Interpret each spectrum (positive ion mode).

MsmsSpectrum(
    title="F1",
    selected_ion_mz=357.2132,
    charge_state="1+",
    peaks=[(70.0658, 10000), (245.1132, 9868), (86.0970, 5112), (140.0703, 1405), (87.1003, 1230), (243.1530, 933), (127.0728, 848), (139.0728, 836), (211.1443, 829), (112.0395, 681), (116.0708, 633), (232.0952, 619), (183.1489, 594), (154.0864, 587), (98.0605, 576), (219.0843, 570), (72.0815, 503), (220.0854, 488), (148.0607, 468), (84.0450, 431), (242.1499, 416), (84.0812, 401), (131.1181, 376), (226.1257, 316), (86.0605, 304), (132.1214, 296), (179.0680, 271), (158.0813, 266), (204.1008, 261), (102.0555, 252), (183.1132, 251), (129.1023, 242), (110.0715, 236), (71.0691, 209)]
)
C16H29N4O5+; most likely C16H28N4O5 as [M+H]+. No structure assigned. (p = 0.95). Elutes at 7.3 min.
Peak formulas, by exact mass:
- 70.0658 C4H8N+
- 72.0815 C4H10N+
- 84.0450 C4H6NO+
- 84.0812 C5H10N+
- 86.0970 C5H12N+
- 98.0605 C5H8NO+
- 112.0395 C5H6NO2+
- 116.0708 C5H10NO2+
- 140.0703 C7H10NO2+
- 148.0607 C5H10NO4+
- 154.0864 C8H12NO2+
- 183.1489 C10H19N2O+
- 211.1443 C11H19N2O2+
- 242.1499 C11H20N3O3+
- 245.1132 C10H17N2O5+

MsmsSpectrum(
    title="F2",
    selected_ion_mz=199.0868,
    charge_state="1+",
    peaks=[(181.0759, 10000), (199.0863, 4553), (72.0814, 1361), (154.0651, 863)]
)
C12H11N2O+; most likely C12H10N2O as [M+H]+. No structure assigned. (p = 0.97). Elutes at 7.9 min.
Peak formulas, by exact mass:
- 154.0651 C11H8N+
- 181.0759 C12H9N2+
- 199.0863 C12H11N2O+ (precursor)
Structure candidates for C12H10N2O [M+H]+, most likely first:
- OCc1nccc2c1[nH]c1ccccc12 (0.18)
- 9H-pyrido[3,4-b]indol-3-ylmethanol, OCc1cc2c(cn1)[nH]c1ccccc12 (0.09)
- not listed (0.73)

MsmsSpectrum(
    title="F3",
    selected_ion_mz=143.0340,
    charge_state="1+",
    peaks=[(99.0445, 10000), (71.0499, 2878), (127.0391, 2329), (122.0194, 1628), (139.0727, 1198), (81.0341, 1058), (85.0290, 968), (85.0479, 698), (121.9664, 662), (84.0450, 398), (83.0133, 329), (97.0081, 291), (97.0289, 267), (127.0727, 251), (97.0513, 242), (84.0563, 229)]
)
The ion is C6H7O4+. (p = 0.99). Elutes at 7.3 min.
Peak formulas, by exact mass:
- 71.0499 C4H7O+
- 81.0341 C5H5O+
- 85.0290 C4H5O2+
- 99.0445 C5H7O2+

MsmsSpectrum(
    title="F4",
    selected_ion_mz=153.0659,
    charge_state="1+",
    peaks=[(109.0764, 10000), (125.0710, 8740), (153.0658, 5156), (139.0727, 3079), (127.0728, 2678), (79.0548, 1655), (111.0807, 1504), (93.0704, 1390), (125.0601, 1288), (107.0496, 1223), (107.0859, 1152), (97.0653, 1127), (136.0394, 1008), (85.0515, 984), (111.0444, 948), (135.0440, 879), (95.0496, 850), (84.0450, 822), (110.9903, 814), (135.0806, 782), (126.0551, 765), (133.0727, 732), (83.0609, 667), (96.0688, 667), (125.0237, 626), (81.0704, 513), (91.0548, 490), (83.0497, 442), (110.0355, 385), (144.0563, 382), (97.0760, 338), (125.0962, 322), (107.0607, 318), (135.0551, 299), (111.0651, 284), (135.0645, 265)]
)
C7H9N2O2+; most likely C7H8N2O2 as [M+H]+. No structure assigned. (p = 0.94). Elutes at 7.7 min.
Peak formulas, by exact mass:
- 79.0548 C6H7+
- 81.0704 C6H9+
- 83.0497 C5H7O+
- 83.0609 C4H7N2+
- 84.0450 C4H6NO+
- 95.0496 C6H7O+
- 97.0653 C6H9O+
- 109.0764 C6H9N2+
- 111.0444 C6H7O2+
- 125.0710 C6H9N2O+
- 126.0551 C6H8NO2+
- 136.0394 C7H6NO2+
- 153.0658 C7H9N2O2+ (precursor)

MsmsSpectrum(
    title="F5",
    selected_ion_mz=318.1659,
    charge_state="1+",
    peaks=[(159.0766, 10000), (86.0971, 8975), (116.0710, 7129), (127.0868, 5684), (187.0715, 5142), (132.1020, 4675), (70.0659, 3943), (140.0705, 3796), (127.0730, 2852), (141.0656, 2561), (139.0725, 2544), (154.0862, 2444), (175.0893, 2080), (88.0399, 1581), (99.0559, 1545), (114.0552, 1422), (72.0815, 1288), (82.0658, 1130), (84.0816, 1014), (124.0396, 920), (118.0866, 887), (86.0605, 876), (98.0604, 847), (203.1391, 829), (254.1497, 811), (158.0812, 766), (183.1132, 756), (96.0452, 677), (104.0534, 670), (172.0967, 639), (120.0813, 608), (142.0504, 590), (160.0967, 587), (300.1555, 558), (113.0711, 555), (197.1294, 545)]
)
C13H24N3O6+; most likely C13H23N3O6 as [M+H]+. No structure assigned. (p = 0.99). Elutes at 7.3 min.
Peak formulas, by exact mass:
- 70.0659 C4H8N+
- 72.0815 C4H10N+
- 82.0658 C5H8N+
- 84.0816 C5H10N+
- 86.0605 C4H8NO+
- 86.0971 C5H12N+
- 88.0399 C3H6NO2+
- 96.0452 C5H6NO+
- 98.0604 C5H8NO+
- 99.0559 C4H7N2O+
- 113.0711 C5H9N2O+
- 114.0552 C5H8NO2+
- 116.0710 C5H10NO2+
- 118.0866 C5H12NO2+
- 120.0813 C8H10N+
- 124.0396 C6H6NO2+
- 127.0868 C6H11N2O+
- 132.1020 C6H14NO2+
- 139.0725 C3H11N2O4+
- 140.0705 C7H10NO2+
- 141.0656 C6H9N2O2+
- 142.0504 C6H8NO3+
- 154.0862 C8H12NO2+
- 158.0812 C7H12NO3+
- 159.0766 C6H11N2O3+
- 160.0967 C7H14NO3+
- 172.0967 C8H14NO3+
- 183.1132 C9H15N2O2+
- 187.0715 C7H11N2O4+
- 197.1294 C10H17N2O2+
- 203.1391 C9H19N2O3+
- 254.1497 C12H20N3O3+
- 300.1555 C13H22N3O5+

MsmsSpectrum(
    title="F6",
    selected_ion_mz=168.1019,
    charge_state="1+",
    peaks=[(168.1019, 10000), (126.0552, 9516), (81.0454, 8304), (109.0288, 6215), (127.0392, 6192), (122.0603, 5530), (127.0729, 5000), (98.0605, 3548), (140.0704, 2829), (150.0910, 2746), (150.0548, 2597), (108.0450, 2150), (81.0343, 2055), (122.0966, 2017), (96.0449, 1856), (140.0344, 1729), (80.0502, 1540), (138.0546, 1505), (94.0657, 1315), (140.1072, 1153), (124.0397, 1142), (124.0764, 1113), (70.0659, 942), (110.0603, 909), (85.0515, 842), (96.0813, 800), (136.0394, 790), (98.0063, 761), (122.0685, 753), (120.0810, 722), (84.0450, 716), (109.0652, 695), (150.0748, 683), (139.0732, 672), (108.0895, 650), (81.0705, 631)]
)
The ion is C9H14NO2+. (p = 0.99). Elutes at 7.6 min.
Peak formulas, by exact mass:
- 70.0659 C4H8N+
- 80.0502 C5H6N+
- 81.0343 C5H5O+
- 81.0705 C6H9+
- 84.0450 C4H6NO+
- 94.0657 C6H8N+
- 96.0449 C5H6NO+
- 96.0813 C6H10N+
- 98.0605 C5H8NO+
- 108.0450 C6H6NO+
- 109.0288 C6H5O2+
- 109.0652 C7H9O+
- 110.0603 C6H8NO+
- 120.0810 C8H10N+
- 122.0603 C7H8NO+
- 122.0966 C8H12N+
- 124.0397 C6H6NO2+
- 124.0764 C7H10NO+
- 126.0552 C6H8NO2+
- 138.0546 C7H8NO2+
- 140.0704 C7H10NO2+
- 140.1072 C8H14NO+
- 150.0910 C9H12NO+
- 168.1019 C9H14NO2+ (precursor)

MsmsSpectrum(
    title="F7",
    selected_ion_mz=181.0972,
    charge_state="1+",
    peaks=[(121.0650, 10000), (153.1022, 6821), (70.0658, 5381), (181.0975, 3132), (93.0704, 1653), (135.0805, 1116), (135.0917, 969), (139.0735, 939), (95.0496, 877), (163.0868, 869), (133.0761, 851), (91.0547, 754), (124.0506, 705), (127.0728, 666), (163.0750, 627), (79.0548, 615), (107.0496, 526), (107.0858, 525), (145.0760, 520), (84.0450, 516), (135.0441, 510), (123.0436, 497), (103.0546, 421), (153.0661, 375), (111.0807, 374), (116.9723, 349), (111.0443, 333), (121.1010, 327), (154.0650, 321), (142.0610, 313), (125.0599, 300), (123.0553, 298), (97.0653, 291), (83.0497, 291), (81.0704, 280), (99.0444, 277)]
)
The ion is C9H13N2O2+. (p = 0.98). Elutes at 7.9 min.
Peak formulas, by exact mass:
- 70.0658 C4H8N+
- 79.0548 C6H7+
- 84.0450 C4H6NO+
- 91.0547 C7H7+
- 93.0704 C7H9+
- 95.0496 C6H7O+
- 103.0546 C8H7+
- 107.0496 C7H7O+
- 107.0858 C8H11+
- 121.0650 C8H9O+
- 123.0436 C7H7O2+
- 133.0761 C8H9N2+
- 135.0441 C8H7O2+
- 135.0917 C8H11N2+
- 145.0760 C9H9N2+
- 153.1022 C8H13N2O+
- 163.0868 C9H11N2O+
- 181.0975 C9H13N2O2+ (precursor)

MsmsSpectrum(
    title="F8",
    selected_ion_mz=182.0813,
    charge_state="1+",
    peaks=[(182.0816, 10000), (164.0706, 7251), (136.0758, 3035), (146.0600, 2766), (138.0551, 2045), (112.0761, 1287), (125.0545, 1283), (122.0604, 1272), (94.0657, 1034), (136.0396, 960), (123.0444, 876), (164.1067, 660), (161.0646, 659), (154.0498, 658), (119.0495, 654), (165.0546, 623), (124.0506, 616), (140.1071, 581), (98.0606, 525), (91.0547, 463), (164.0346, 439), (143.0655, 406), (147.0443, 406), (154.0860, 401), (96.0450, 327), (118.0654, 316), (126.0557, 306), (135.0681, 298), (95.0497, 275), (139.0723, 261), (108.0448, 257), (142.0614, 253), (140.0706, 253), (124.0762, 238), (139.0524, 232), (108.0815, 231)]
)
C9H12NO3+; most likely C9H11NO3 as [M+H]+. No structure assigned. (p = 0.84). Elutes at 7.8 min.
Peak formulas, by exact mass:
- 91.0547 C7H7+
- 94.0657 C6H8N+
- 96.0450 C5H6NO+
- 98.0606 C5H8NO+
- 112.0761 C6H10NO+
- 118.0654 C8H8N+
- 119.0495 C8H7O+
- 122.0604 C7H8NO+
- 123.0444 C7H7O2+
- 136.0396 C7H6NO2+
- 136.0758 C8H10NO+
- 138.0551 C7H8NO2+
- 146.0600 C9H8NO+
- 147.0443 C9H7O2+
- 154.0498 C7H8NO3+
- 154.0860 C8H12NO2+
- 164.0706 C9H10NO2+
- 165.0546 C9H9O3+
- 182.0816 C9H12NO3+ (precursor)

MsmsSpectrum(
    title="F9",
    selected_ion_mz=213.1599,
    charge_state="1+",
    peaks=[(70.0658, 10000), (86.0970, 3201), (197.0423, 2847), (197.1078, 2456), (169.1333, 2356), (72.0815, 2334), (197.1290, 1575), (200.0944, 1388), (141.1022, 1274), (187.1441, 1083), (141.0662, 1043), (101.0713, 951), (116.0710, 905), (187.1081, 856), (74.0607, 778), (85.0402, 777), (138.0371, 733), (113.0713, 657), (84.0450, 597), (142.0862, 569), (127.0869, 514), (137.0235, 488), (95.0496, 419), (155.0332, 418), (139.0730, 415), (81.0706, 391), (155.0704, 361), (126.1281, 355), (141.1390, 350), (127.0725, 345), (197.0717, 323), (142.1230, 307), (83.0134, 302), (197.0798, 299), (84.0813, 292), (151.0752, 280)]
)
The ion is C11H21N2O2+. Class: Carboxylic acids and derivatives. (p = 0.95). Elutes at 7.9 min.
Peak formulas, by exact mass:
- 70.0658 C4H8N+
- 72.0815 C4H10N+
- 74.0607 C3H8NO+
- 84.0450 C4H6NO+
- 85.0402 C3H5N2O+
- 86.0970 C5H12N+
- 95.0496 C6H7O+
- 101.0713 C4H9N2O+
- 113.0713 C5H9N2O+
- 116.0710 C5H10NO2+
- 127.0869 C6H11N2O+
- 141.0662 C6H9N2O2+
- 141.1022 C7H13N2O+
- 142.0862 C7H12NO2+
- 169.1333 C9H17N2O+
- 187.1441 C9H19N2O2+
- 197.1290 C10H17N2O2+

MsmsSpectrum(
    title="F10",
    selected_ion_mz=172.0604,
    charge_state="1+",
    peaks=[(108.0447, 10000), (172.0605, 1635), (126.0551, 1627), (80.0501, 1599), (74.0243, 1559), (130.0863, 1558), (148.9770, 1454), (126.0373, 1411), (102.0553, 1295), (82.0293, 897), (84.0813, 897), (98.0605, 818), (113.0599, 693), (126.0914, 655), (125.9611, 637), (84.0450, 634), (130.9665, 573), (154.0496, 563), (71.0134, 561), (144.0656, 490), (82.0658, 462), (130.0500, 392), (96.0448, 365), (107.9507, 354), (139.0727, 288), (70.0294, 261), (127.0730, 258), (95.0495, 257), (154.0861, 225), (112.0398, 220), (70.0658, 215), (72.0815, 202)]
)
C7H10NO4+; most likely C7H9NO4 as [M+H]+. No structure assigned. (p = 0.84). Elutes at 7.4 min.
Peak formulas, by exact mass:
- 71.0134 C3H3O2+
- 74.0243 C2H4NO2+
- 80.0501 C5H6N+
- 82.0293 C4H4NO+
- 82.0658 C5H8N+
- 84.0450 C4H6NO+
- 84.0813 C5H10N+
- 98.0605 C5H8NO+
- 102.0553 C4H8NO2+
- 108.0447 C6H6NO+
- 113.0599 C6H9O2+
- 126.0551 C6H8NO2+
- 144.0656 C6H10NO3+
- 154.0496 C7H8NO3+
- 172.0605 C7H10NO4+ (precursor)

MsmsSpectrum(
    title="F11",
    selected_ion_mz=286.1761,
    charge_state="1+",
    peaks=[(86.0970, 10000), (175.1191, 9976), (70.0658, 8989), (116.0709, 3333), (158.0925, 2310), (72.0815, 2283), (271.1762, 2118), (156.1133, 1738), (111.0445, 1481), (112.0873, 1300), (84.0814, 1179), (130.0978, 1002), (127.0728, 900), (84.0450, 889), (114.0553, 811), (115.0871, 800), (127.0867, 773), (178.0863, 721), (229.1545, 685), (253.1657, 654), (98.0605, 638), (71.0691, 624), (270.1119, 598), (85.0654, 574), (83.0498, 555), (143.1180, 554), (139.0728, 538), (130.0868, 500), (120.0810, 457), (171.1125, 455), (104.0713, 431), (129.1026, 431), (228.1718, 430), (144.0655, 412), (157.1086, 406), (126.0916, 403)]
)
C13H24N3O4+; most likely C13H23N3O4 as [M+H]+. No structure assigned. (p = 0.97). Elutes at 7.5 min.
Peak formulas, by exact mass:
- 70.0658 C4H8N+
- 72.0815 C4H10N+
- 83.0498 C5H7O+
- 84.0450 C4H6NO+
- 84.0814 C5H10N+
- 85.0654 C5H9O+
- 86.0970 C5H12N+
- 98.0605 C5H8NO+
- 104.0713 C4H10NO2+
- 111.0445 C6H7O2+
- 112.0873 C5H10N3+
- 114.0553 C5H8NO2+
- 115.0871 C5H11N2O+
- 116.0709 C5H10NO2+
- 120.0810 C8H10N+
- 126.0916 C7H12NO+
- 127.0867 C6H11N2O+
- 129.1026 C6H13N2O+
- 130.0868 C6H12NO2+
- 130.0978 C5H12N3O+
- 143.1180 C7H15N2O+
- 144.0655 C6H10NO3+
- 156.1133 C7H14N3O+
- 158.0925 C6H12N3O2+
- 171.1125 C8H15N2O2+
- 178.0863 C10H12NO2+
- 228.1718 C11H22N3O2+
- 229.1545 C11H21N2O3+

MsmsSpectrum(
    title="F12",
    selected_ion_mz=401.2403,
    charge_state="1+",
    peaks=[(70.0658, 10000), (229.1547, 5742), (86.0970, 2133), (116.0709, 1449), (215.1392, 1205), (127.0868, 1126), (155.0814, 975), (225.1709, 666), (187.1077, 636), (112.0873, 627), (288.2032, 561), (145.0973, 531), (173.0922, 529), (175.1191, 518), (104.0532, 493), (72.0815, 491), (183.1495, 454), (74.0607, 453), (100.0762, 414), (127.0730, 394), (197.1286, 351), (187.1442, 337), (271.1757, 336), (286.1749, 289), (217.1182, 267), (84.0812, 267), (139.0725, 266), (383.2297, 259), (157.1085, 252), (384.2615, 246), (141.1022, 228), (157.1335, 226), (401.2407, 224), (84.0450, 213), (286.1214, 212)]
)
C18H33N4O6+; most likely C18H32N4O6 as [M+H]+. No structure assigned. (p = 0.92). Elutes at 7.6 min.
Peak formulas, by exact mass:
- 70.0658 C4H8N+
- 72.0815 C4H10N+
- 74.0607 C3H8NO+
- 86.0970 C5H12N+
- 100.0762 C5H10NO+
- 112.0873 C5H10N3+
- 116.0709 C5H10NO2+
- 127.0868 C6H11N2O+
- 145.0973 C6H13N2O2+
- 155.0814 C7H11N2O2+
- 173.0922 C7H13N2O3+
- 175.1191 C6H15N4O2+
- 183.1495 C10H19N2O+
- 187.1077 C8H15N2O3+
- 215.1392 C10H19N2O3+
- 225.1709 C11H21N4O+
- 229.1547 C11H21N2O3+
- 401.2407 C18H33N4O6+ (precursor)

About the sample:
Listed for the study as a whole: Fungi, Bacteria, Eukaryota
Preparation in this study: Sediment extracts analysed by UHPLC coupled to Q Exactive Orbitrap mass spectrometer.
Sample: method: UHPLC Q Exactive Orbitrap; material: ocean sediment
Dataset: Ocean Sediments
Accession: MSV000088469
